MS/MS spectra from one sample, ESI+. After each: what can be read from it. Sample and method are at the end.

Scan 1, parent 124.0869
107.062 ... 92 "C6H7N2+ loss of NH3"
108.067 ... 106
122.129 ... 49
124.087 ... 999 "precursor"
Result: Ion C6H10N3+, likely [M+H]+ of C6H9N3; structure open. Observed at 12.2 min.
Possible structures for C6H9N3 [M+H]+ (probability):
benzene-1,3,5-triamine, Nc1cc(N)cc(N)c1, p=0.37
benzene-1,2,4-triamine, Nc1ccc(N)c(N)c1, p=0.24
5-methyl-6-methylidenepyridazin-1-amine, C=C1C(C)=CC=NN1N, p=0.04
not listed, p=0.35

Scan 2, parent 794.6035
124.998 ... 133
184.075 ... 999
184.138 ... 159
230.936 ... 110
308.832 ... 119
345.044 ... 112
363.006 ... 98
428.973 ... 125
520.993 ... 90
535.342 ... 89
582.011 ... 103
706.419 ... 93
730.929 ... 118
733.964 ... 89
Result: Level 3: PC O-38:5 | C46H84NO7P | [M+H]+. Only the total of carbons and double bonds is known. Observed at 6.6 min.

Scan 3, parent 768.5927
170.928 ... 107
184.073 ... 999 "C5H15NO4P+"
197.058 ... 107 "C6H14O5P+"
226.017 ... 103
246.816 ... 140
257.103 ... 83
272.145 ... 115 "C20H18N+"
363.944 ... 147
411.493 ... 138
418.984 ... 101
428.204 ... 117
494.129 ... 121
607.988 ... 98
757.149 ... 100
Result: Lipid: PC O-36:4 (C44H82NO7P, [M+H]+). Observed at 6.7 min.

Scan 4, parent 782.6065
138.140 ... 77
184.073 ... 999 "C5H15NO4P+"
185.078 ... 137
253.061 ... 59 "C12H14O4P+"
299.057 ... 53
329.155 ... 58
357.064 ... 56
360.016 ... 55
393.301 ... 113 "C24H41O4+"
413.273 ... 116
454.830 ... 65
489.046 ... 51
582.354 ... 63
780.584 ... 54
Result: Ion formula probably C45H85NO7P+. Observed at 8.4 min.

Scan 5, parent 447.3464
149.024 ... 999 "C8H5O3+"
149.052 ... 85
167.051 ... 111
207.033 ... 72
208.033 ... 72
225.044 ... 152
268.002 ... 74
285.007 ... 105
326.987 ... 85
341.021 ... 112
342.954 ... 80
359.032 ... 96
445.234 ... 188
445.267 ... 115
Result: The ion is C28H47O4+. Observed at 9.2 min.
Possible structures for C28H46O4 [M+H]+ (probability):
Didecyl phthalate, CCCCCCCCCCOC(=O)c1ccccc1C(=O)OCCCCCCCCCC, p=0.06
bis(2-propylheptyl) benzene-1,2-dicarboxylate, CCCCCC(CCC)COC(=O)c1ccccc1C(=O)OCC(CCC)CCCCC, p=0.05
not listed, p=0.89

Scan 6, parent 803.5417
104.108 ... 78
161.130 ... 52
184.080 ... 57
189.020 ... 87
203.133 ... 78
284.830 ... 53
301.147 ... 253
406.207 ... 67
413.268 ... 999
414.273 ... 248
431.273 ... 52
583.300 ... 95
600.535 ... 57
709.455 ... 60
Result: The ion is C48H76NaO8+. Observed at 8.5 min.

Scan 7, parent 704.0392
183.090 ... 154
238.950 ... 160
325.829 ... 144
444.941 ... 218
465.006 ... 129
479.112 ... 193
488.868 ... 203
513.969 ... 179
518.811 ... 181
549.185 ... 134
594.013 ... 197
644.007 ... 999 "C22H24BrKNO14+ loss of C3H5F"
678.010 ... 193
698.010 ... 173
Result: Formula only (level 4): ion C25H29BrFKNO14+; adduct uncertain. Observed at 4.5 min.

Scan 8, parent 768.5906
125.002 ... 56
183.115 ... 54 "C7H20O3P+"
184.075 ... 999
185.078 ... 78
199.127 ... 58
206.077 ... 69
221.110 ... 62
236.933 ... 122
299.200 ... 57
467.031 ... 70
483.381 ... 91 "C25H56O6P+"
541.307 ... 58
620.455 ... 63
723.398 ... 54
Result: ether phosphatidylcholine; PC O-36:4; C44H82NO7P; [M+H]+. Observed at 7.1 min.

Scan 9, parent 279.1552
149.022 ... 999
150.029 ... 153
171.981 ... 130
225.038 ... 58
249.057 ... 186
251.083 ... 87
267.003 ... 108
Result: No confident match or formula. Observed at 6.5 min.

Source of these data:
MS platform: maXis
Run type: blank
Method: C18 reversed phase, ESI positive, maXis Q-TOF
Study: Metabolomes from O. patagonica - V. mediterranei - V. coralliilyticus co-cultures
Keywords: Coral, vibrio, Coral bleaching
